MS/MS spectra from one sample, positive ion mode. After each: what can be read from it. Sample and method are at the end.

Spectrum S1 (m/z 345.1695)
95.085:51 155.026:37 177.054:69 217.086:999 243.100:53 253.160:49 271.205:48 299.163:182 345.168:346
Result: Likely formula C20H24O5 ([M+H]+, ion C20H25O5+). Observed at 277 s.
Candidates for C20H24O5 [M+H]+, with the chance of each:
  0.19 CC(C(=O)O)c1ccc2c(c1)C(=O)CC1C(C)(C(=O)O)CCCC21C (in silico)
  0.05 CC1(C(=O)O)CCCC2(C)C3=C(CCC12)C(=O)C1=C(CC3)C(=O)OC1
  0.76 other
Peaks:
  95.085 C7H11+
  177.054 C10H9O3+
  217.086 C13H13O3+
  299.163 C19H23O3+
  345.168 precursor

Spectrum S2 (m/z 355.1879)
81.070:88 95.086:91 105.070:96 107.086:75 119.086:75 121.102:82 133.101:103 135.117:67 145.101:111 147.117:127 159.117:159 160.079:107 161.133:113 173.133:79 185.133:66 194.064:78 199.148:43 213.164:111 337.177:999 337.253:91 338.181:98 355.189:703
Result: Likely formula C20H28O4 ([M+Na]+, ion C20H28NaO4+). Observed at 277 s.
Peaks:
  81.070 C6H9+
  95.086 C7H11+
  105.070 C8H9+
  107.086 C8H11+
  119.086 C9H11+
  121.102 C9H13+
  133.101 C10H13+
  135.117 C10H15+
  145.101 C11H13+
  147.117 C11H15+
  159.117 C12H15+
  161.133 C12H17+
  173.133 C13H17+
  185.133 C14H17+
  199.148 C15H19+
  213.164 C16H21+
  337.177 C20H26NaO3+
  355.189 precursor

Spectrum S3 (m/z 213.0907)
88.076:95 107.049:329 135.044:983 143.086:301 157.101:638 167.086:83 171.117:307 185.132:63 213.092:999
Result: The ion is C14H13O2+. Observed at 281 s.
Peaks:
  107.049 C7H7O+
  135.044 C8H7O2+
  143.086 C11H11+
  157.101 C12H13+
  167.086 C13H11+
  213.092 precursor

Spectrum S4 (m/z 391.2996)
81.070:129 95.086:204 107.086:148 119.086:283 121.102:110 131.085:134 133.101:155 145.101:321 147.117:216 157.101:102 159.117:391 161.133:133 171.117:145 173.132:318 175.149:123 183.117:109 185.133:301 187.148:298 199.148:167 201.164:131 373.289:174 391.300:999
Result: Ion formula probably C28H39O+. Observed at 294 s.
Peaks:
  81.070 C6H9+
  95.086 C7H11+
  107.086 C8H11+
  119.086 C9H11+
  121.102 C9H13+
  131.085 C10H11+
  133.101 C10H13+
  145.101 C11H13+
  147.117 C11H15+
  157.101 C12H13+
  159.117 C12H15+
  161.133 C12H17+
  171.117 C13H15+
  173.132 C13H17+
  175.149 C13H19+
  183.117 C14H15+
  185.133 C14H17+
  187.148 C14H19+
  199.148 C15H19+
  201.164 C15H21+
  373.289 C28H37+
  391.300 precursor

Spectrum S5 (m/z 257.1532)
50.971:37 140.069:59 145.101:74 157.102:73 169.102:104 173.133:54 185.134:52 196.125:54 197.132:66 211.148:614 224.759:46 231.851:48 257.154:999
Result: The ion is C17H21O2+. Observed at 295 s.
Peaks:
  145.101 C11H13+
  157.102 C12H13+
  169.102 C13H13+
  173.133 C13H17+
  197.132 C15H17+
  211.148 C16H19+
  257.154 precursor

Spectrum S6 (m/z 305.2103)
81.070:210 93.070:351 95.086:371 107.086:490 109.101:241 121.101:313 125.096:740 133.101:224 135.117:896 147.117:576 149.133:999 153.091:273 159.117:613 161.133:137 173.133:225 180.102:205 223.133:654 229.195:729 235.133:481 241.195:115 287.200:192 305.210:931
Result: The ion is C19H29O3+. Observed at 297 s.
Peaks:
  81.070 C6H9+
  93.070 C7H9+
  95.086 C7H11+
  107.086 C8H11+
  109.101 C8H13+
  121.101 C9H13+
  125.096 C8H13O+
  133.101 C10H13+
  135.117 C10H15+
  147.117 C11H15+
  149.133 C11H17+
  153.091 C9H13O2+
  159.117 C12H15+
  161.133 C12H17+
  173.133 C13H17+
  223.133 C13H19O3+
  229.195 C17H25+
  235.133 C14H19O3+
  241.195 C18H25+
  287.200 C19H27O2+
  305.210 precursor

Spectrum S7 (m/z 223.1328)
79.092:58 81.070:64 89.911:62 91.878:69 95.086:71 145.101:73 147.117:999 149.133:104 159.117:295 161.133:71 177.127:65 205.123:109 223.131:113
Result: The ion is C13H19O3+. Observed at 298 s.
Peaks:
  81.070 C6H9+
  95.086 C7H11+
  145.101 C11H13+
  147.117 C11H15+
  149.133 C11H17+
  159.117 C12H15+
  161.133 C12H17+
  177.127 C12H17O+
  205.123 C13H17O2+
  223.131 precursor

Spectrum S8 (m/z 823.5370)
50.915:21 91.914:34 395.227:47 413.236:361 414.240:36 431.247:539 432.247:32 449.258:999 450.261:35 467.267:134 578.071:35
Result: No annotation. Observed at 345 s.

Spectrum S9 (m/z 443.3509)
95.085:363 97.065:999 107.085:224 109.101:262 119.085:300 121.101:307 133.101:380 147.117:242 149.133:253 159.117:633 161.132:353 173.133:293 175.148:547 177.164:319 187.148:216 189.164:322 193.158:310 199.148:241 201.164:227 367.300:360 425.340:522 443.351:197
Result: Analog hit: 22-Hydoxy-2-hopen-1-one | CC(C)(O)C1CCC2(C)C1CCC1(C)C2CCC2C3(C)C(=O)C=CC(C)(C)C3CCC21C | [M+H]+ | delta +1.9793 | +O -CH2. That gives C29H46O3 ([M+H]+). The formula is firmer than the structure. Observed at 383 s.
Peaks:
  95.085 C7H11+
  97.065 C6H9O+
  107.085 C8H11+
  109.101 C8H13+
  119.085 C9H11+
  121.101 C9H13+
  133.101 C10H13+
  147.117 C11H15+
  149.133 C11H17+
  159.117 C12H15+
  161.132 C12H17+
  173.133 C13H17+
  175.148 C13H19+
  177.164 C13H21+
  187.148 C14H19+
  189.164 C14H21+
  193.158 C13H21O+
  199.148 C15H19+
  201.164 C15H21+
  367.300 C26H39O+
  443.351 precursor

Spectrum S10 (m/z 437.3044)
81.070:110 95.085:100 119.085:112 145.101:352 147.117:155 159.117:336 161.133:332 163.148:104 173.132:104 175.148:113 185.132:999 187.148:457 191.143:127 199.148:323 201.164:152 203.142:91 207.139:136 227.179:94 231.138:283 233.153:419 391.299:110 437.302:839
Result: No annotation. Observed at 389 s.

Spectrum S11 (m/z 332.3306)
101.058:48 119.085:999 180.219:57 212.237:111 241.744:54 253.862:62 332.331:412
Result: The ion is C23H42N+. Class: Benzene and substituted derivatives. Observed at 399 s.
Candidates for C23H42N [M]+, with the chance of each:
  0.11 dodecyl-[(4-ethylphenyl)methyl]-dimethylazanium, CCCCCCCCCCCC[N+](C)(C)Cc1ccc(CC)cc1
  0.04 dodecyl-[(3-ethylphenyl)methyl]-dimethylazanium, CCCCCCCCCCCC[N+](C)(C)Cc1cccc(CC)c1
  0.85 other
Peaks:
  119.085 C9H11+
  212.237 C14H30N+
  332.331 precursor

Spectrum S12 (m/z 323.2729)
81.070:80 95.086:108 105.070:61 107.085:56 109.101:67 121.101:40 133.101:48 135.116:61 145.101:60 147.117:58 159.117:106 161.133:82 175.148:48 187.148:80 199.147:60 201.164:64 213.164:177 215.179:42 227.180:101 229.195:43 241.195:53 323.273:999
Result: The ion is C24H35+. Observed at 403 s.
Peaks:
  81.070 C6H9+
  95.086 C7H11+
  105.070 C8H9+
  107.085 C8H11+
  109.101 C8H13+
  121.101 C9H13+
  133.101 C10H13+
  135.116 C10H15+
  145.101 C11H13+
  147.117 C11H15+
  159.117 C12H15+
  161.133 C12H17+
  175.148 C13H19+
  187.148 C14H19+
  199.147 C15H19+
  201.164 C15H21+
  213.164 C16H21+
  215.179 C16H23+
  227.180 C17H23+
  229.195 C17H25+
  241.195 C18H25+
  323.273 precursor

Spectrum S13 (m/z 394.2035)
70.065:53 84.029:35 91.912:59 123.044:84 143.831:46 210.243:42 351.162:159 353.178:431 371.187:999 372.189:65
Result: No annotation. Observed at 431 s.

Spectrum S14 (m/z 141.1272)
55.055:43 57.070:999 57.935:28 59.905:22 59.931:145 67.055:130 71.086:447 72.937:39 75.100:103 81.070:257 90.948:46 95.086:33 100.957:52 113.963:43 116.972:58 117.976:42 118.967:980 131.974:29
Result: The ion is C9H17O+. Possibly formed in the source. Observed at 432 s.
Peaks:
  55.055 C4H7+
  57.070 C4H9+
  67.055 C5H7+
  71.086 C5H11+
  81.070 C6H9+

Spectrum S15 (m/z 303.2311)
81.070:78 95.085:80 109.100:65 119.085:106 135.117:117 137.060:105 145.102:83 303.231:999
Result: The ion is C20H31O2+. Observed at 447 s.
Candidates, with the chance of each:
  0.29 C#CC1(O)CCC2C3CCC4CC(O)CCC4C3CCC21C as [M+H]+
  0.04 C=CC1(C)CC(=O)C2C(C)(CC(O)C3C(C)(C)CCCC32C)O1 as [M+H-H2O]+
  0.67 other
Peaks:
  81.070 C6H9+
  95.085 C7H11+
  109.100 C8H13+
  119.085 C9H11+
  135.117 C10H15+
  137.060 C8H9O2+
  145.102 C11H13+
  303.231 precursor

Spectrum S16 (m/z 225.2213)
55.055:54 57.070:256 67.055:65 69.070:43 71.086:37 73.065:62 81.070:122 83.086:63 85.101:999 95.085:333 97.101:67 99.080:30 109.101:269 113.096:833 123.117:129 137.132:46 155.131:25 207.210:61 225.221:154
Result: The ion is C15H29O+. Observed at 448 s.
Peaks:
  55.055 C4H7+
  57.070 C4H9+
  67.055 C5H7+
  69.070 C5H9+
  73.065 C4H9O+
  81.070 C6H9+
  83.086 C6H11+
  85.101 C6H13+
  95.085 C7H11+
  97.101 C7H13+
  109.101 C8H13+
  113.096 C7H13O+
  123.117 C9H15+
  137.132 C10H17+
  207.210 C15H27+
  225.221 precursor

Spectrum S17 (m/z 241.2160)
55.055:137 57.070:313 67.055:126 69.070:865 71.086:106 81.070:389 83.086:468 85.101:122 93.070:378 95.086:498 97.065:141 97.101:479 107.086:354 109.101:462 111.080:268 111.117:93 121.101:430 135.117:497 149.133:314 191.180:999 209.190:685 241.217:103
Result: Likely formula C15H28O2 ([M+H]+, ion C15H29O2+). Observed at 479 s.
Peaks:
  55.055 C4H7+
  57.070 C4H9+
  67.055 C5H7+
  69.070 C5H9+
  71.086 C5H11+
  81.070 C6H9+
  83.086 C6H11+
  85.101 C6H13+
  93.070 C7H9+
  95.086 C7H11+
  97.065 C6H9O+
  97.101 C7H13+
  107.086 C8H11+
  109.101 C8H13+
  111.080 C7H11O+
  111.117 C8H15+
  121.101 C9H13+
  191.180 C14H23+
  209.190 C14H25O+
  241.217 precursor

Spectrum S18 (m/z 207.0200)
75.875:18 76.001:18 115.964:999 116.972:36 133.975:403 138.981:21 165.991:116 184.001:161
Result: Not annotated. Observed at 585 s.

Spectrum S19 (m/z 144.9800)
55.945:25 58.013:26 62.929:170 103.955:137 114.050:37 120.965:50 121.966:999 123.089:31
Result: Unassigned. Observed at 609 s.

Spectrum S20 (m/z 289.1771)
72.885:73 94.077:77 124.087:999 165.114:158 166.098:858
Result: Likely formula C14H20N6O ([M+H]+, ion C14H21N6O+). Observed at 712 s.
Peaks:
  124.087 C6H10N3+
  165.114 C8H13N4+
  166.098 C8H12N3O+

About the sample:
Organism: Mus musculus
MS platform: Q Exactive
Treatment: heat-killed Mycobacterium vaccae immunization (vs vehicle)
Latitude and longitude as deposited: 40.10 N, 107.25 W
Social defeat: SHC
Strain: C57BL/6N
Setting: normal light:dark cycle
Time: day 62
Method: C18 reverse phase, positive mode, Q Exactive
Material: feces
Data set: ONR Primary - Stool
Tags: GNPS, stool, sleep, metabolomics
